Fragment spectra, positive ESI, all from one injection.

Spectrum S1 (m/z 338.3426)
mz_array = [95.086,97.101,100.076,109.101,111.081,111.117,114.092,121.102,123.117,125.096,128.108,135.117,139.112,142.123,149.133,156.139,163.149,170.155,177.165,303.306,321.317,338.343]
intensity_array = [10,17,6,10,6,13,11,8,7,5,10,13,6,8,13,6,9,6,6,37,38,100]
ann = ["","C7H13+","","C8H13+","","C8H15+","C6H12NO+","C9H13+","C9H15+","","C7H14NO+","C10H15+","C9H15O+","C8H16NO+","C11H17+","C9H18NO+","C12H19+","C10H20NO+","C13H21+","C22H39+","C22H41O+","C22H44NO+ (precursor)"]
Annotation: Lipid FA 22:1 amide (C22H43NO, [M+H]+), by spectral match. tR 13.7 min.

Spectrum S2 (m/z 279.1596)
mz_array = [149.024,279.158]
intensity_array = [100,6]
ann = ["C8H5O3+","C16H23O4+ (precursor)"]
Annotation: C16H23O4+; most likely C16H22O4 as [M+H]+. No structure assigned. Class: Benzene and substituted derivatives. Confidence 0.96. tR 13.9 min.
Possible structures for C16H22O4 [M+H]+ (probability): 30% Dibutyl phthalate, CCCCOC(=O)c1ccccc1C(=O)OCCCC | 8% Diisobutyl phthalate, CC(C)COC(=O)c1ccccc1C(=O)OCC(C)C | 6% Octyl hydrogen phthalate, CCCCCCCCOC(=O)c1ccccc1C(=O)O | 56% other

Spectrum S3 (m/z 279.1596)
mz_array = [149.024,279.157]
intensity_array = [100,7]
ann = ["C8H5O3+","C16H23O4+ (precursor)"]
Annotation: C16H23O4+; most likely C16H22O4 as [M+H]+. No structure assigned. Confidence 0.95. tR 14.5 min.
Possible structures for C16H22O4 [M+H]+ (probability): 30% Dibutyl phthalate, CCCCOC(=O)c1ccccc1C(=O)OCCCC | 7% Diisobutyl phthalate, CC(C)COC(=O)c1ccccc1C(=O)OCC(C)C | 6% Octyl hydrogen phthalate, CCCCCCCCOC(=O)c1ccccc1C(=O)O | 57% other

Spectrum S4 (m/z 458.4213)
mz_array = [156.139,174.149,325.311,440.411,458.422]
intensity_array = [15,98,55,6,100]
ann = ["C9H18NO+","C9H20NO2+","C21H41O2+","C27H54NO3+","C27H56NO4+ (precursor)"]
Annotation: C27H56NO4+; most likely C27H55NO4 as [M+H]+. No structure assigned. Confidence 0.94. tR 14.6 min.
Possible structures for C27H55NO4 [M+H]+ (probability): 10% CCCCCCCCCCCCCCCCCC(=O)OC(C)CN(CC(C)O)CC(C)O (in silico) | 90% other

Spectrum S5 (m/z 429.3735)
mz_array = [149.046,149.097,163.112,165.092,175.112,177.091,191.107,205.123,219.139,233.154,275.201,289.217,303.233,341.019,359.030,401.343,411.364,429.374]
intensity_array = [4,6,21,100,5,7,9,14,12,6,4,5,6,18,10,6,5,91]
ann = ["","C10H13O+","C11H15O+","C10H13O2+","C12H15O+","C11H13O2+","C12H15O2+","C13H17O2+","C14H19O2+","C15H21O2+","C18H27O2+","C19H29O2+","C20H31O2+","","","C27H45O2+","C29H47O+","C29H49O2+ (precursor)"]
Annotation: Composition C29H49O2+; not identified further. Class: Prenol lipids. Confidence 0.99. tR 15.9 min.

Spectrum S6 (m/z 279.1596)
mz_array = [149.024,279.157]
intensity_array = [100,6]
ann = ["C8H5O3+","C16H23O4+ (precursor)"]
Annotation: C16H23O4+; most likely C16H22O4 as [M+H]+. No structure assigned. Class: Benzene and substituted derivatives. Confidence 0.96. tR 16.5 min.
Possible structures for C16H22O4 [M+H]+ (probability): 30% Dibutyl phthalate, CCCCOC(=O)c1ccccc1C(=O)OCCCC | 6% Octyl hydrogen phthalate, CCCCCCCCOC(=O)c1ccccc1C(=O)O | 5% Diisobutyl phthalate, CC(C)COC(=O)c1ccccc1C(=O)OCC(C)C | 59% other

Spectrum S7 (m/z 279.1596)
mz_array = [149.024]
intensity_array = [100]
ann = ["C8H5O3+"]
Annotation: C16H23O4+; most likely C16H22O4 as [M+H]+. No structure assigned. Confidence 0.95. tR 18.2 min.
Possible structures for C16H22O4 [M+H]+ (probability): 30% Dibutyl phthalate, CCCCOC(=O)c1ccccc1C(=O)OCCCC | 6% Diisobutyl phthalate, CC(C)COC(=O)c1ccccc1C(=O)OCC(C)C | 5% Octyl hydrogen phthalate, CCCCCCCCOC(=O)c1ccccc1C(=O)O | 59% other

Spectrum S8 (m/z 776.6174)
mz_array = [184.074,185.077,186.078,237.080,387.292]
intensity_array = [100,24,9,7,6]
ann = ["C5H15NO4P+","","","","C25H39O3+"]
Annotation: Fragments are those of a phosphatidylcholine. Mass fits PC 35:0, C43H86NO8P, as [M+H]+. tR 20.9 min.

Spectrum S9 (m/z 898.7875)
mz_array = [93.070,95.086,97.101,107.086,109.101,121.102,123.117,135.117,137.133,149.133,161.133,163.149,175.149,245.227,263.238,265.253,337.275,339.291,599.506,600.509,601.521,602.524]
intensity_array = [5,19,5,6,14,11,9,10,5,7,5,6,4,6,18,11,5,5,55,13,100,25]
ann = ["C7H9+","C7H11+","C7H13+","C8H11+","C8H13+","C9H13+","C9H15+","C10H15+","C10H17+","C11H17+","C12H17+","C12H19+","C13H19+","C18H29+","C18H31O+","C18H33O+","C21H37O3+","C21H39O3+","C39H67O4+","","C39H69O4+",""]
Annotation: [M+NH4]+ of TG 54:5, C57H100O6 (rule-based lipid annotation). tR 27.2 min.

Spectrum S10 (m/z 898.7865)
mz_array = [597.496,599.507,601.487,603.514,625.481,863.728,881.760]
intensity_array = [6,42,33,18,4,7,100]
ann = ["","C39H67O4+","","","","","C57H101O6+"]
Annotation: Ion formula probably C57H104NO6+. tR 27.3 min.

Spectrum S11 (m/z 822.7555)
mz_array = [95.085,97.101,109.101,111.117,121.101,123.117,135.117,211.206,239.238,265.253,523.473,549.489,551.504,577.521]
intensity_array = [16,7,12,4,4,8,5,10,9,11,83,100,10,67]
ann = ["C7H11+","C7H13+","C8H13+","C8H15+","C9H13+","C9H15+","C10H15+","C14H27O+","C16H31O+","C18H33O+","C33H63O4+","C35H65O4+","C35H67O4+","C37H69O4+"]
Annotation: Level 3: TG 48:1 | C51H96O6 | [M+NH4]+. tR 27.5 min.

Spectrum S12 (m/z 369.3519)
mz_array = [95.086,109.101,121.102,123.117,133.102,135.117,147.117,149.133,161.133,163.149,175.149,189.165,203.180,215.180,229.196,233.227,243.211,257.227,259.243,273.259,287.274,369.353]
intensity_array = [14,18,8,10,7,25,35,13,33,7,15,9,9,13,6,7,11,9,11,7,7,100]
ann = ["C7H11+","C8H13+","C9H13+","C9H15+","C10H13+","C10H15+","C11H15+","C11H17+","C12H17+","C12H19+","C13H19+","C14H21+","C15H23+","C16H23+","C17H25+","C17H29+","C18H27+","C19H29+","C19H31+","C20H33+","C21H35+","C27H45+ (precursor)"]
Annotation: Composition C27H45+; not identified further. Class: Steroids and steroid derivatives. Confidence 1.00. tR 27.5 min.

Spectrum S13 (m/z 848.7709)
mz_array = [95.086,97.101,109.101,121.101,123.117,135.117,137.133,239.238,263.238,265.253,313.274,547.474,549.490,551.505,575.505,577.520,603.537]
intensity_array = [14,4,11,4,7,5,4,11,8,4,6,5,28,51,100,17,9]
ann = ["C7H11+","C7H13+","C8H13+","C9H13+","C9H15+","C10H15+","C10H17+","C16H31O+","C18H31O+","C18H33O+","C19H37O3+","C35H63O4+","C35H65O4+","C35H67O4+","C37H67O4+","C37H69O4+","C39H71O4+"]
Annotation: Level 3: TG 50:2 | C53H98O6 | [M+NH4]+. tR 27.7 min.

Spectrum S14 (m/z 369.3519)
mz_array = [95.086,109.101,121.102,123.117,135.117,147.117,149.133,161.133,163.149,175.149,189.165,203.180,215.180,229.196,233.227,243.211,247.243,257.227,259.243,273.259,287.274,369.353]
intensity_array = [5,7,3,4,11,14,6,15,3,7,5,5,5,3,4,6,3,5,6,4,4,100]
ann = ["C7H11+","C8H13+","C9H13+","C9H15+","C10H15+","C11H15+","C11H17+","C12H17+","C12H19+","C13H19+","C14H21+","C15H23+","C16H23+","C17H25+","C17H29+","C18H27+","C18H31+","C19H29+","C19H31+","C20H33+","C21H35+","C27H45+ (precursor)"]
Annotation: Composition C27H45+; not identified further. Confidence 1.00. tR 27.9 min.

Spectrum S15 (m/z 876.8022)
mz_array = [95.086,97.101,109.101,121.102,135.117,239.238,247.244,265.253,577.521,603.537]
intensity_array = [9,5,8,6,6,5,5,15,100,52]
ann = ["C7H11+","C7H13+","C8H13+","C9H13+","C10H15+","C16H31O+","","C18H33O+","C37H69O4+","C39H71O4+"]
Annotation: [M+NH4]+ of TG 52:2, C55H102O6 (rule-based lipid annotation). tR 28.0 min.

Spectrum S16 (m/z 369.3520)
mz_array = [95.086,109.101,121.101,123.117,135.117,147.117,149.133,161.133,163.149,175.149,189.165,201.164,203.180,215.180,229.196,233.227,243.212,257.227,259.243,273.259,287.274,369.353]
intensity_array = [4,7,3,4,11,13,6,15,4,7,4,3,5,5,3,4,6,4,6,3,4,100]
ann = ["C7H11+","C8H13+","C9H13+","C9H15+","C10H15+","C11H15+","C11H17+","C12H17+","C12H19+","C13H19+","C14H21+","C15H21+","C15H23+","C16H23+","C17H25+","C17H29+","C18H27+","C19H29+","C19H31+","C20H33+","C21H35+","C27H45+ (precursor)"]
Annotation: Composition C27H45+; not identified further. Class: Steroids and steroid derivatives. Confidence 1.00. tR 28.0 min.

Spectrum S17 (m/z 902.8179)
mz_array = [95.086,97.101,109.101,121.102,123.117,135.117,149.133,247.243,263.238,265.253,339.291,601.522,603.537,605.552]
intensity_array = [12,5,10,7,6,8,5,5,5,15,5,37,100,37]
ann = ["C7H11+","C7H13+","C8H13+","C9H13+","C9H15+","C10H15+","C11H17+","C18H31+","C18H31O+","C18H33O+","C21H39O3+","C39H69O4+","C39H71O4+","C39H73O4+"]
Annotation: Level 3: TG 54:3 | C57H104O6 | [M+NH4]+. tR 28.1 min.

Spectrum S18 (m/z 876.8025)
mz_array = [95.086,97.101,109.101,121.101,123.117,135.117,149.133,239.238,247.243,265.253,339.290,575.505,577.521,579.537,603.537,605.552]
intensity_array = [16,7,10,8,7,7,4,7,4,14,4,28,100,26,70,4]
ann = ["C7H11+","C7H13+","C8H13+","C9H13+","C9H15+","C10H15+","C11H17+","C16H31O+","C18H31+","C18H33O+","C21H39O3+","C37H67O4+","C37H69O4+","C37H71O4+","C39H71O4+","C39H73O4+"]
Annotation: Lipid: TG 52:2 (C55H102O6, [M+NH4]+). tR 28.2 min.

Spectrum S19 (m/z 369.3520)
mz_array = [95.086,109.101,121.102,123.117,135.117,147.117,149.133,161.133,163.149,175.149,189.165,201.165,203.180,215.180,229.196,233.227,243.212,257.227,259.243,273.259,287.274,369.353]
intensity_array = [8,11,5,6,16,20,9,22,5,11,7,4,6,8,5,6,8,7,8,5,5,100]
ann = ["C7H11+","C8H13+","C9H13+","C9H15+","C10H15+","C11H15+","C11H17+","C12H17+","C12H19+","C13H19+","C14H21+","C15H21+","C15H23+","C16H23+","C17H25+","C17H29+","C18H27+","C19H29+","C19H31+","C20H33+","C21H35+","C27H45+ (precursor)"]
Annotation: Composition C27H45+; not identified further. Confidence 1.00. tR 28.2 min.

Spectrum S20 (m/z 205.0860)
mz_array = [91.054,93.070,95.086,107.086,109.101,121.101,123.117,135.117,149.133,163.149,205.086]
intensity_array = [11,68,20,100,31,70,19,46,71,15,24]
ann = ["C7H7+","C7H9+","","C8H11+","","C9H13+","","","","","C12H13O3+ (precursor)"]
Annotation: Composition C12H13O3+; not identified further. Confidence 0.97. tR 28.3 min.

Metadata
Organism: Homo sapiens
Acquired on: LTQ Velos ETD
Sample: clinical group: reference population (no known metabolic disease); material: cerebrospinal fluid; method: lipidomics LC-MS/MS positive mode
Title: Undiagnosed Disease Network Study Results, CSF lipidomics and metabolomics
Tags: metabolomics, lipidomics, rare disease, undiagnosed diseases, cerebrospinal fluid
